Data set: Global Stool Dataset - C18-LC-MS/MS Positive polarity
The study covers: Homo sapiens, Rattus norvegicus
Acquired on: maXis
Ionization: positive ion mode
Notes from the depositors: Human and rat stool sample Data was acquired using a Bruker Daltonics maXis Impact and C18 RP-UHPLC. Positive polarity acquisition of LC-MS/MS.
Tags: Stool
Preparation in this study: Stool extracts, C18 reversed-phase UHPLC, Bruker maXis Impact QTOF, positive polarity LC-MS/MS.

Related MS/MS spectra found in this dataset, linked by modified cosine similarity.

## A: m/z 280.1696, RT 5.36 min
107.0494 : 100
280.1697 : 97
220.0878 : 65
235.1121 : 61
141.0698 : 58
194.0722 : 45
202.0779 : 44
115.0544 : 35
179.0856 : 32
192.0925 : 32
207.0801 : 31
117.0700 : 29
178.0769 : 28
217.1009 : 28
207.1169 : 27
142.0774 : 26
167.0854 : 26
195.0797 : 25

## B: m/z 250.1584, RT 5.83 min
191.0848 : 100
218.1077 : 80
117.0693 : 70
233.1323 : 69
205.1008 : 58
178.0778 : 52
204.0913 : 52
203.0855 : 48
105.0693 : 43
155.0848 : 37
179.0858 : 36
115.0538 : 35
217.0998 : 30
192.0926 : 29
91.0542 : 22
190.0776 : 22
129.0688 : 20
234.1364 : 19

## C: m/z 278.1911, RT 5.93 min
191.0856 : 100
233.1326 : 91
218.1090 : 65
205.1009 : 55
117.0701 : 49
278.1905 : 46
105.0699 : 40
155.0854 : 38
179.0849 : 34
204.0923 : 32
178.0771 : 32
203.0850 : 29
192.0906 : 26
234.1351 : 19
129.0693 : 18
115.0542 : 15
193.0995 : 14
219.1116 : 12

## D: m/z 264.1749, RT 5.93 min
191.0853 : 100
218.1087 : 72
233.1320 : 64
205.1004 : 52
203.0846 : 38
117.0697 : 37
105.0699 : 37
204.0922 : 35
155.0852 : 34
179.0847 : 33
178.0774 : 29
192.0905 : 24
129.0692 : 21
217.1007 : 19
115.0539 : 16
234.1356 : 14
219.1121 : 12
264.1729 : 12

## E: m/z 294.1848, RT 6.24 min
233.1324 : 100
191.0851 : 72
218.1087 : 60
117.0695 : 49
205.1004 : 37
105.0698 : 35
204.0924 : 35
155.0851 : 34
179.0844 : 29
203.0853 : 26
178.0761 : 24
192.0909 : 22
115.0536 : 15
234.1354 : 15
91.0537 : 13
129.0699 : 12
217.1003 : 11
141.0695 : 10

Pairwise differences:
A = C +O -CH2 (1.9785)
C = D +CH2 (14.0163)
E = C +O (15.9937)
C = B +C2H4 (28.0328)

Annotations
A: [M+H]+ of Doxepin (C19H21NO); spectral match. c1ccc2c(c1)C(=CCCN(C)C)c1ccccc1OC2. Class: Organoheterocyclic compounds / Benzoxepines.
C: [M+H]+ of Amitriptyline (C20H23N); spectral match. CN(C)CCC=C1c2ccccc2CCc2ccccc21. (Benzenoids > Dibenzocycloheptenes)
D: Composition C19H22N+; not identified further. Class: Dibenzocycloheptenes.
E: Composition C20H24NO+; not identified further.
B: Composition C18H20N+; not identified further. Class: Dibenzocycloheptenes.
